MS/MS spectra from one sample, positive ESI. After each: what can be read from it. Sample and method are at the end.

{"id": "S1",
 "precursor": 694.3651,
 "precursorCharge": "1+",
 "ions": [[55.0547, 7, "C4H7+"], [69.0338, 53, "C4H5O+"], [83.0493, 100, "C5H7O+"], [87.0442, 7, "C4H7O2+"], [101.0598, 29, "C5H9O2+"], [155.0704, 9, "C8H11O3+"], [169.0861, 27, "C9H13O3+"], [173.0811, 3], [183.1017, 9, "C10H15O3+"], [187.0966, 8, "C9H15O4+"], [201.1118, 2], [269.1382, 3], [273.1332, 3], [287.1490, 3]]}
Assignment: Likely formula C32H52O15 ([M+NH4]+, ion C32H56NO15+). Likely class: Carboxylic acids and derivatives. It comes off at 4.1 min.

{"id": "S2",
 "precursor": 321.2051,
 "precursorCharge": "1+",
 "ions": [[67.0546, 14, "C5H7+"], [69.0703, 12, "C5H9+"], [81.0702, 20, "C6H9+"], [93.0699, 12, "C7H9+"], [95.0857, 12, "C7H11+"], [97.1012, 14, "C7H13+"], [107.0857, 14, "C8H11+"], [109.1011, 11, "C8H13+"], [119.0855, 12, "C9H11+"], [125.0962, 13, "C8H13O+"], [159.0804, 16, "C11H11O+"], [271.1694, 12], [289.1800, 41], [321.2053, 100, "C19H29O4+ precursor"]]}
Assignment: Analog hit: FA 18:3;O2 | [M+H-H2O]+ | delta +27.9949 | +CO. That gives C19H29O4+. The scaffold is a hypothesis. It comes off at 4.2 min.

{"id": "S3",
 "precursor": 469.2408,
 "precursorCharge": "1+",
 "ions": [[95.0857, 3, "C7H11+"], [109.1013, 2, "C8H13+"], [141.0524, 6, "C5H10NaO3+"], [223.0942, 6, "C10H16NaO4+"], [237.1098, 19, "C11H18NaO4+"], [241.1048, 32, "C10H18NaO5+"], [251.1254, 32, "C12H20NaO4+"], [255.1203, 11, "C11H20NaO5+"], [337.1623, 4, "C16H26NaO6+"], [341.1572, 5, "C15H26NaO7+"], [351.1784, 39], [352.1813, 3], [355.1735, 10], [469.2408, 100, "C22H38NaO9+ precursor"]]}
Assignment: Likely formula C22H38O9 ([M+Na]+, ion C22H38NaO9+). It comes off at 4.2 min.

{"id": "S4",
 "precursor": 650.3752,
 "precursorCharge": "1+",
 "ions": [[55.0547, 7, "C4H7+"], [69.0338, 16, "C4H5O+"], [83.0493, 100, "C5H7O+"], [87.0443, 3], [101.0598, 41, "C5H9O2+"], [169.0861, 17, "C9H13O3+"], [183.1018, 26, "C10H15O3+"], [187.0967, 7, "C9H15O4+"], [201.1122, 10, "C10H17O4+"], [219.1229, 3], [269.1380, 3], [287.1483, 7, "C14H23O6+"], [301.1638, 5, "C15H25O6+"], [305.1583, 3]]}
Assignment: Likely formula C31H52O13 ([M+NH4]+, ion C31H56NO13+). Likely class: Carboxylic acids and derivatives. It comes off at 4.1 min.

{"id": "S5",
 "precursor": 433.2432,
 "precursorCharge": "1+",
 "ions": [[55.0547, 16, "C4H7+"], [69.0339, 5, "C4H5O+"], [69.0702, 6, "C5H9+"], [81.0702, 6, "C6H9+"], [83.0493, 100, "C5H7O+"], [95.0857, 6, "C7H11+"], [101.0598, 41, "C5H9O2+"], [107.0856, 7, "C8H11+"], [115.0755, 45, "C6H11O2+"], [119.0857, 30, "C9H11+"], [135.0806, 12, "C9H11O+"], [183.1019, 8, "C10H15O3+"], [361.1983, 6], [397.1741, 6]]}
Assignment: Composition C21H37O9+; not identified further. It comes off at 4.0 min.

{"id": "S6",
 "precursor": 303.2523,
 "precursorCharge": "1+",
 "ions": [[67.0546, 33, "C5H7+"], [69.0702, 77, "C5H9+"], [81.0701, 81, "C6H9+"], [83.0857, 75, "C6H11+"], [93.0700, 35, "C7H9+"], [95.0856, 100, "C7H11+"], [97.1013, 81, "C7H13+"], [109.1013, 55, "C8H13+"], [111.1169, 38, "C8H15+"], [121.1013, 52, "C9H13+"], [133.1013, 38, "C10H13+"], [135.1169, 57, "C10H15+"], [217.1954, 79, "C16H25+ (CH10O4 lost)"], [235.2056, 63, "C16H27O+ (CH8O3 lost)"]]}
Assignment: Likely formula C17H34O4 ([M+H]+, ion C17H35O4+). Likely class: Fatty Acyls. It comes off at 3.7 min.
Chance of each structure for C17H34O4 [M+H]+: methyl 10,16-dihydroxyhexadecanoate, COC(=O)CCCCCCCCC(O)CCCCCCO, p=28% | methyl 9,16-dihydroxyhexadecanoate, COC(=O)CCCCCCCC(O)CCCCCCCO, p=14% | methyl 7,16-dihydroxyhexadecanoate, COC(=O)CCCCCC(O)CCCCCCCCCO, p=4% | methyl 8,16-dihydroxyhexadecanoate, COC(=O)CCCCCCC(O)CCCCCCCCO, p=3% | something else, p=51%

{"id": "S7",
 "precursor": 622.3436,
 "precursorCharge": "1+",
 "ions": [[55.0547, 8, "C4H7+"], [69.0338, 12, "C4H5O+"], [83.0493, 100, "C5H7O+"], [84.0526, 2], [87.0442, 2], [101.0598, 40, "C5H9O2+"], [119.0703, 2], [169.0861, 8, "C9H13O3+"], [183.1018, 18, "C10H15O3+"], [187.0966, 3], [201.1123, 7, "C10H17O4+"], [219.1229, 2], [283.1537, 2], [301.1642, 3]]}
Assignment: Likely formula C29H48O13 ([M+NH4]+, ion C29H52NO13+). Likely class: Carboxylic acids and derivatives. It comes off at 4.1 min.

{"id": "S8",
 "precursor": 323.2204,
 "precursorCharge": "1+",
 "ions": [[81.0701, 15, "C6H9+"], [93.0700, 17, "C7H9+"], [95.0856, 15, "C7H11+"], [97.0649, 33, "C6H9O+"], [107.0856, 13, "C8H11+"], [121.1013, 13, "C9H13+"], [135.1171, 11, "C10H15+"], [163.1119, 33, "C11H15O+"], [259.2057, 19, "C18H27O+ (CH2O2 + H2O lost)"], [277.2159, 19, "C18H29O2+ (CH2O2 lost)"], [287.2003, 20, "C19H27O2+ (2 H2O lost)"], [291.1952, 12], [305.2110, 39, "C19H29O3+ (H2O lost)"], [323.2195, 100, "C19H31O4+ precursor"]]}
Assignment: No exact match. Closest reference: FA 18:2;O3 ([M+H-2H2O]+ 293.2111), shifted by +30.0106 (+CH2O). Ion formula C19H31O4+. The formula is firmer than the structure. It comes off at 4.1 min.

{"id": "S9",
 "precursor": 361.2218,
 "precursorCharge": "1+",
 "ions": [[55.0548, 13, "C4H7+"], [69.0702, 25, "C5H9+"], [73.0651, 8, "C4H9O+"], [81.0701, 2], [83.0493, 8, "C5H7O+"], [95.0857, 2], [97.0649, 15, "C6H9O+"], [101.0598, 6, "C5H9O2+"], [109.1012, 1], [115.0755, 100, "C6H11O2+"], [116.0788, 2], [129.0911, 4], [133.0860, 17, "C6H13O3+"], [229.1439, 1]]}
Assignment: Likely formula C18H32O7 ([M+H]+, ion C18H33O7+). It comes off at 3.9 min.
Chance of each structure for C18H32O7 [M+H]+: 6-[6-(6-hydroxyhexanoyloxy)hexanoyloxy]hexanoic acid, O=C(O)CCCCCOC(=O)CCCCCOC(=O)CCCCCO, p=16% | CCCC(O)CC(=O)OC(CCC)CC(=O)OC(CCC)CC(=O)O (in silico), p=5% | something else, p=79%

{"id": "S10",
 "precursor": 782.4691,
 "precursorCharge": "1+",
 "ions": [[95.0856, 40, "C7H11+"], [109.1013, 32, "C8H13+"], [121.1013, 21, "C9H13+"], [123.1169, 21, "C9H15+"], [135.1170, 22, "C10H15+"], [149.1327, 35, "C11H17+"], [189.1640, 36, "C14H21+"], [191.1796, 83, "C14H23+"], [201.1640, 53, "C15H21+"], [203.1797, 66, "C15H23+"], [205.1954, 66, "C15H25+"], [217.1954, 19, "C16H25+"], [247.1693, 39, "C16H23O2+"], [439.3575, 100, "C30H47O2+"]]}
Assignment: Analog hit: Zingibroside R1 | CC1(C)CCC2(C(=O)O)CCC3(C)C(=CCC4C5(C)CCC(OC6OC(C(=O)O)C(O)C(O)C6OC6OC(CO)C(O)C(O)C6O)C(C)(C)C5CCC43C)C2C1 | [M+NH4]+ | delta -30.0106 | -CH2O. Likely C41H64O13, observed as [M+NH4]+. The scaffold is a hypothesis. It comes off at 3.9 min.

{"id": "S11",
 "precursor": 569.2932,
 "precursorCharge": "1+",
 "ions": [[141.0522, 8, "C5H10NaO3+"], [223.0945, 18, "C10H16NaO4+"], [237.1097, 40, "C11H18NaO4+"], [241.1050, 25, "C10H18NaO5+"], [255.1205, 29, "C11H20NaO5+"], [337.1625, 49, "C16H26NaO6+"], [351.1792, 21], [355.1729, 28, "C16H28NaO7+"], [369.1904, 11], [437.2155, 9, "C21H34NaO8+"], [451.2297, 12, "C22H36NaO8+"], [455.2269, 16], [469.2401, 8, "C22H38NaO9+"], [569.2931, 100, "C27H46NaO11+ precursor"]]}
Assignment: Likely formula C27H46O11 ([M+Na]+, ion C27H46NaO11+). It comes off at 4.2 min.

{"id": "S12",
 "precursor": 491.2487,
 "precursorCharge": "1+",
 "ions": [[55.0548, 9, "C4H7+"], [69.0339, 59, "C4H5O+"], [83.0494, 100, "C5H7O+"], [87.0442, 14, "C4H7O2+"], [95.0857, 3], [101.0599, 50, "C5H9O2+"], [105.0548, 4, "C4H9O3+"], [119.0855, 2], [155.0705, 5, "C8H11O3+"], [169.0862, 18, "C9H13O3+"], [173.0813, 3], [183.1019, 5, "C10H15O3+"], [187.0967, 10, "C9H15O4+"], [205.1070, 3]]}
Assignment: Composition C23H39O11+; not identified further. Likely class: Carboxylic acids and derivatives. It comes off at 3.6 min.

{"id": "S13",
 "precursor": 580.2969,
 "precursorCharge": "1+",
 "ions": [[55.0547, 5, "C4H7+"], [69.0339, 100, "C4H5O+"], [83.0494, 65, "C5H7O+"], [87.0442, 16, "C4H7O2+"], [101.0598, 18, "C5H9O2+"], [105.0547, 4], [155.0704, 26, "C8H11O3+"], [169.0861, 22, "C9H13O3+"], [173.0811, 8, "C8H13O4+"], [187.0966, 5, "C9H15O4+"], [191.0915, 3], [255.1225, 3], [259.1176, 3], [273.1332, 5, "C13H21O6+"]]}
Assignment: Likely formula C26H42O13 ([M+NH4]+, ion C26H46NO13+). It comes off at 3.6 min.

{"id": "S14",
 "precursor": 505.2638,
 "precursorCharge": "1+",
 "ions": [[55.0548, 10, "C4H7+"], [59.0496, 6, "C3H7O+"], [69.0339, 51, "C4H5O+"], [74.0967, 3], [83.0493, 100, "C5H7O+"], [87.0442, 11, "C4H7O2+"], [101.0598, 43, "C5H9O2+"], [115.0755, 16, "C6H11O2+"], [119.0704, 5, "C5H11O3+"], [155.0704, 3], [169.0861, 16, "C9H13O3+"], [183.1018, 5, "C10H15O3+"], [187.0966, 6, "C9H15O4+"], [201.1123, 5, "C10H17O4+"]]}
Assignment: Composition C24H41O11+; not identified further. Likely class: Carboxylic acids and derivatives. It comes off at 4.0 min.

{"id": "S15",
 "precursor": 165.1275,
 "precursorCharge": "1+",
 "ions": [[67.0546, 22, "C5H7+ (C6H10O lost)"], [79.0545, 12, "C6H7+ (C5H10O lost)"], [81.0701, 66, "C6H9+ (C5H8O lost)"], [91.0543, 18, "C7H7+ (C4H10O lost)"], [93.0700, 16, "C7H9+ (C4H8O lost)"], [95.0856, 58, "C7H11+ (C4H6O lost)"], [105.0700, 33, "C8H9+ (C3H8O lost)"], [107.0856, 18, "C8H11+ (C3H6O lost)"], [109.1012, 13, "C8H13+ (C3H4O lost)"], [119.0857, 34, "C9H11+ (C2H6O lost)"], [121.1013, 39, "C9H13+ (C2H4O lost)"], [124.0871, 35], [147.1170, 71, "C11H15+ (H2O lost)"], [165.1275, 100, "C11H17O+ precursor"]]}
Assignment: Composition C11H17O+; not identified further. Likely class: Organooxygen compounds. It comes off at 3.7 min.

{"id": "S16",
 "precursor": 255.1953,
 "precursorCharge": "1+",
 "ions": [[57.0704, 25, "C4H9+"], [67.0546, 36, "C5H7+"], [69.0702, 28, "C5H9+"], [81.0701, 65, "C6H9+"], [95.0856, 92, "C7H11+"], [109.1013, 65, "C8H13+"], [111.0806, 31, "C7H11O+"], [121.1013, 38, "C9H13+"], [123.1169, 29, "C9H15+"], [127.0754, 100], [135.1169, 47, "C10H15+"], [141.0911, 65, "C8H13O2+"], [209.1905, 24, "C14H25O+ (CH2O2 lost)"], [237.1850, 69, "C15H25O2+ (H2O lost)"]]}
Assignment: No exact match. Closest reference: 8-hydroxy-8-(3-octyloxiran-2-yl)octanoic acid, CCCCCCCCC1OC1C(O)CCCCCCC(=O)O ([M+H-H2O]+ 297.2424), shifted by -42.0470 (-C3H6). That gives C15H27O3+. The formula is firmer than the structure. It comes off at 3.9 min.

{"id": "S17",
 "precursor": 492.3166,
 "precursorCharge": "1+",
 "ions": [[69.0702, 41, "C5H9+"], [70.0654, 2], [83.0493, 5, "C5H7O+"], [97.0649, 63, "C6H9O+"], [98.0683, 2], [101.0598, 3], [115.0755, 100, "C6H11O2+"], [116.0788, 3], [133.0860, 5, "C6H13O3+"], [197.1169, 1], [211.1331, 18, "C12H19O3+"], [229.1436, 14, "C12H21O4+"], [247.1537, 4, "C12H23O5+"], [447.3471, 2]]}
Assignment: Likely formula C24H42O9 ([M+NH4]+, ion C24H46NO9+). It comes off at 4.2 min.

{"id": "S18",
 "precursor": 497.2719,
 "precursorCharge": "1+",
 "ions": [[69.0703, 3, "C5H9+"], [81.0701, 3, "C6H9+"], [95.0855, 4, "C7H11+"], [109.1014, 3, "C8H13+"], [119.0858, 4, "C9H11+"], [137.0573, 6, "C6H10NaO2+"], [155.0680, 22, "C6H12NaO3+"], [251.1255, 34, "C12H20NaO4+"], [269.1359, 65, "C12H22NaO5+"], [270.1392, 4], [365.1942, 24, "C18H30NaO6+"], [383.2044, 35], [384.2069, 3], [497.2715, 100, "C24H42NaO9+ precursor"]]}
Assignment: Likely formula C24H42O9 ([M+Na]+, ion C24H42NaO9+). It comes off at 4.2 min.

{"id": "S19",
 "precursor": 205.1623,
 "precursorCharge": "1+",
 "ions": [[55.0548, 7, "C4H7+"], [57.0704, 28, "C4H9+"], [59.0497, 7, "C3H7O+"], [69.0702, 8, "C5H9+"], [71.0859, 40, "C5H11+"], [85.1014, 31, "C6H13+"], [87.0441, 10], [93.0698, 5], [101.0597, 9], [113.9637, 10], [121.0683, 37, "C5H13OS+ (C6H12 lost)"], [121.1015, 7], [135.0837, 19, "C6H15OS+ (C5H10 lost)"], [205.1621, 100, "C11H25OS+ precursor"]]}
Assignment: Likely formula C11H24OS ([M+H]+, ion C11H25OS+). It comes off at 3.7 min.

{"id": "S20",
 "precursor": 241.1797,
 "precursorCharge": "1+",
 "ions": [[67.0546, 24, "C5H7+"], [69.0702, 14, "C5H9+"], [71.0495, 100, "C4H7O+"], [81.0701, 52, "C6H9+"], [83.0857, 22, "C6H11+"], [93.0700, 34, "C7H9+"], [95.0856, 37, "C7H11+"], [97.1013, 14, "C7H13+"], [107.0856, 27, "C8H11+"], [121.1013, 22, "C9H13+"], [135.1169, 26, "C10H15+"], [149.1327, 15, "C11H17+ (C3H8O3 lost)"], [159.1171, 21, "C12H15+ (C2H10O3 lost)"], [163.1483, 25, "C12H19+ (C2H6O3 lost)"]]}
Assignment: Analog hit: FA 18:2;O | [M+H]+ | delta -56.0626 | -C4H8. Formula C14H24O3, [M+H]+. Likely change: C4H8 fewer (shorter chain). The link is tentative. It comes off at 4.0 min.

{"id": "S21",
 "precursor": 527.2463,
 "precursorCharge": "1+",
 "ions": [[123.0418, 5, "C5H8NaO2+"], [141.0525, 4, "C5H10NaO3+"], [209.0788, 19, "C9H14NaO4+"], [223.0945, 50, "C10H16NaO4+"], [227.0893, 38, "C9H16NaO5+"], [241.1049, 7, "C10H18NaO5+"], [309.1304, 23, "C14H22NaO6+"], [323.1466, 53, "C15H24NaO6+"], [324.1507, 3], [327.1414, 46, "C14H24NaO7+"], [409.1836, 13], [423.1992, 9], [427.1942, 20], [527.2468, 100, "C24H40NaO11+ precursor"]]}
Assignment: Likely formula C24H40O11 ([M+Na]+, ion C24H40NaO11+). It comes off at 3.7 min.

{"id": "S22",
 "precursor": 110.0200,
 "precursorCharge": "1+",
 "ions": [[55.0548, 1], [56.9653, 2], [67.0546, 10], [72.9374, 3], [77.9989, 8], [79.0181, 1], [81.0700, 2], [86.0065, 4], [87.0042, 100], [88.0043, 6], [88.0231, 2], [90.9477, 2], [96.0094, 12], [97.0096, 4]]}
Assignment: Not annotated. It comes off at 4.0 min.

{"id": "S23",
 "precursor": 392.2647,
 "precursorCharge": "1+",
 "ions": [[55.0548, 8, "C4H7+"], [69.0702, 18, "C5H9+"], [81.0702, 5, "C6H9+"], [83.0493, 12, "C5H7O+"], [97.0649, 20, "C6H9O+"], [101.0599, 12, "C5H9O2+"], [115.0755, 100, "C6H11O2+"], [119.0705, 6, "C5H11O3+"], [129.0909, 7, "C7H13O2+"], [133.0861, 24, "C6H13O3+"], [149.0235, 21, "C8H5O3+"], [197.1176, 5, "C11H17O3+"], [215.1278, 8, "C11H19O4+"], [229.1436, 13, "C12H21O4+"]]}
Assignment: Likely formula C19H34O7 ([M+NH4]+, ion C19H38NO7+). It comes off at 3.7 min.

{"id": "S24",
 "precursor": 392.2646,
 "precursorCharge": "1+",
 "ions": [[57.0704, 6, "C4H9+"], [69.0702, 44, "C5H9+"], [71.0858, 7, "C5H11+"], [81.0700, 8, "C6H9+"], [95.0856, 9, "C7H11+"], [97.0649, 29, "C6H9O+"], [109.1012, 7, "C8H13+"], [115.0755, 67, "C6H11O2+"], [129.0911, 100, "C7H13O2+"], [147.1017, 17, "C7H15O3+"], [149.0236, 32, "C8H5O3+"], [150.0268, 6], [211.1316, 6], [229.1438, 6, "C12H21O4+"]]}
Assignment: Likely formula C19H34O7 ([M+NH4]+, ion C19H38NO7+). Likely class: Fatty Acyls. It comes off at 4.1 min.

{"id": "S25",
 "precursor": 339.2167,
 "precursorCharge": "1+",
 "ions": [[57.0340, 43, "C3H5O+"], [81.0701, 36, "C6H9+"], [97.0649, 39, "C6H9O+"], [97.1013, 37, "C7H13+"], [107.0856, 39, "C8H11+"], [121.1013, 33, "C9H13+"], [125.0962, 44, "C8H13O+"], [147.1169, 46, "C11H15+"], [159.0806, 61, "C11H11O+"], [163.0755, 31, "C10H11O2+"], [233.1538, 49, "C15H21O2+"], [271.1691, 49, "C18H23O2+ (CH8O3 lost)"], [289.1796, 100, "C18H25O3+ (CH6O2 lost)"], [321.2062, 42, "C19H29O4+ (H2O lost)"]]}
Assignment: Composition C19H31O5+; not identified further. It comes off at 4.0 min.

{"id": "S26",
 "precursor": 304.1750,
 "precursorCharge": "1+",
 "ions": [[55.0548, 14, "C4H7+"], [59.0496, 15, "C3H7O+"], [69.0339, 54, "C4H5O+"], [81.0701, 10, "C6H9+"], [83.0493, 100, "C5H7O+"], [87.0442, 12, "C4H7O2+"], [95.0856, 12, "C7H11+"], [101.0598, 69, "C5H9O2+"], [115.0754, 11, "C6H11O2+"], [119.0705, 11, "C5H11O3+"], [169.0862, 21, "C9H13O3+"], [187.0971, 11, "C9H15O4+"], [226.1805, 24, "C13H24NO2+ (CH2O4 lost)"], [227.1838, 8]]}
Assignment: Composition C14H26NO6+; not identified further. It comes off at 3.6 min.

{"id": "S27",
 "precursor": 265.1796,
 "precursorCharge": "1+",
 "ions": [[67.0546, 21, "C5H7+"], [81.0701, 28, "C6H9+"], [93.0701, 12, "C7H9+"], [95.0856, 27, "C7H11+"], [107.0856, 10, "C8H11+"], [109.1013, 21, "C8H13+"], [121.1014, 11, "C9H13+"], [123.1169, 8, "C9H15+"], [135.1171, 7, "C10H15+"], [149.0964, 11, "C10H13O+"], [151.1121, 18, "C10H15O+"], [219.1746, 9], [247.1694, 8, "C16H23O2+ (H2O lost)"], [265.1810, 100, "C16H25O3+ precursor"]]}
Assignment: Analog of FA 18:3;O; mass difference -30.0470, -C2H6. Formula C16H24O3, [M+H]+. The scaffold is a hypothesis. It comes off at 3.7 min.

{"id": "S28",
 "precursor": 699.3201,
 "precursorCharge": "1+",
 "ions": [[195.0633, 19, "C8H12NaO4+"], [209.0788, 84, "C9H14NaO4+"], [223.0944, 48, "C10H16NaO4+"], [227.0892, 48, "C9H16NaO5+"], [295.1152, 59, "C13H20NaO6+"], [309.1306, 100, "C14H22NaO6+"], [313.1252, 23, "C13H22NaO7+"], [323.1463, 23, "C15H24NaO6+"], [327.1417, 30, "C14H24NaO7+"], [395.1682, 46], [409.1836, 37], [413.1785, 29], [495.2210, 21], [699.3195, 76, "C32H52NaO15+ precursor"]]}
Assignment: Likely formula C32H52O15 ([M+Na]+, ion C32H52NaO15+). Likely class: Carboxylic acids and derivatives. It comes off at 4.1 min.

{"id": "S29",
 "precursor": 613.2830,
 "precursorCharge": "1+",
 "ions": [[209.0786, 49, "C9H14NaO4+"], [223.0944, 39, "C10H16NaO4+"], [227.0893, 27, "C9H16NaO5+"], [237.1098, 12, "C11H18NaO4+"], [295.1144, 24, "C13H20NaO6+"], [309.1303, 54, "C14H22NaO6+"], [313.1254, 23, "C13H22NaO7+"], [323.1466, 39, "C15H24NaO6+"], [327.1411, 18, "C14H24NaO7+"], [409.1834, 33, "C19H30NaO8+"], [413.1780, 18, "C18H30NaO9+"], [423.1993, 9], [509.2362, 10], [613.2838, 100, "C28H46NaO13+ precursor"]]}
Assignment: Likely formula C28H46O13 ([M+Na]+, ion C28H46NaO13+). It comes off at 4.2 min.

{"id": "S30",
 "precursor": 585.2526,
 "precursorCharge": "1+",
 "ions": [[102.0915, 11], [195.0630, 29, "C8H12NaO4+"], [209.0786, 35, "C9H14NaO4+"], [227.0896, 25, "C9H16NaO5+"], [281.0996, 19, "C12H18NaO6+"], [295.1150, 58, "C13H20NaO6+"], [309.1306, 14, "C14H22NaO6+"], [313.1252, 29, "C13H22NaO7+"], [327.1400, 12, "C14H24NaO7+"], [381.1526, 32], [395.1684, 9], [413.1810, 10], [499.2142, 9, "C22H36NaO11+ (C4H6O2 lost)"], [585.2529, 100, "C26H42NaO13+ precursor"]]}
Assignment: Likely formula C26H42O13 ([M+Na]+, ion C26H42NaO13+). It comes off at 3.6 min.

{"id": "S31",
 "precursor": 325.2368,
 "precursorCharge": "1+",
 "ions": [[67.0546, 61, "C5H7+"], [71.0859, 54, "C5H11+"], [81.0701, 100, "C6H9+"], [93.0700, 51, "C7H9+"], [95.0856, 90, "C7H11+"], [99.0806, 57, "C6H11O+"], [107.0856, 66, "C8H11+"], [109.1013, 63, "C8H13+"], [119.0857, 42, "C9H11+"], [121.1012, 48, "C9H13+"], [133.1012, 56, "C10H13+"], [257.1902, 40], [275.2004, 98], [307.2267, 56, "C19H31O3+ (H2O lost)"]]}
Assignment: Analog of FA 18:3;O; mass difference +30.0106, +CH2O. That gives C19H32O4 ([M+H]+). The formula is firmer than the structure. It comes off at 4.0 min.

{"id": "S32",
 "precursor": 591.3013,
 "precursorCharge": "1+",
 "ions": [[55.0548, 12, "C4H7+"], [59.0496, 5, "C3H7O+"], [69.0339, 84, "C4H5O+"], [74.0967, 9], [83.0493, 100, "C5H7O+"], [87.0442, 12, "C4H7O2+"], [101.0598, 34, "C5H9O2+"], [115.0754, 10, "C6H11O2+"], [119.0704, 5, "C5H11O3+"], [155.0706, 8, "C8H11O3+"], [169.0861, 23, "C9H13O3+"], [173.0807, 3], [183.1019, 4], [187.0969, 6, "C9H15O4+"]]}
Assignment: Composition C28H47O13+; not identified further. This ion alone may not settle the call. It comes off at 4.2 min.

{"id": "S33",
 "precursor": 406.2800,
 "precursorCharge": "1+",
 "ions": [[55.0547, 8, "C4H7+"], [69.0702, 21, "C5H9+"], [81.0701, 8, "C6H9+"], [83.0493, 12, "C5H7O+"], [93.0701, 7, "C7H9+"], [95.0856, 8, "C7H11+"], [97.0649, 25, "C6H9O+"], [101.0599, 10, "C5H9O2+"], [107.0856, 7, "C8H11+"], [115.0755, 100, "C6H11O2+"], [129.0911, 17, "C7H13O2+"], [133.0860, 34, "C6H13O3+"], [229.1436, 14, "C12H21O4+"], [247.1534, 8, "C12H23O5+"]]}
Assignment: Likely formula C20H36O7 ([M+NH4]+, ion C20H40NO7+). It comes off at 3.9 min.

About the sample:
Source given for the study: environmental samples
Acquired on: Q Exactive
Preparation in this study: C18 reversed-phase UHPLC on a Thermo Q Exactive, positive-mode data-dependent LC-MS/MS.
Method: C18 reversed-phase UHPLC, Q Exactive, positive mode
Project: EMP 500 Metabolomics
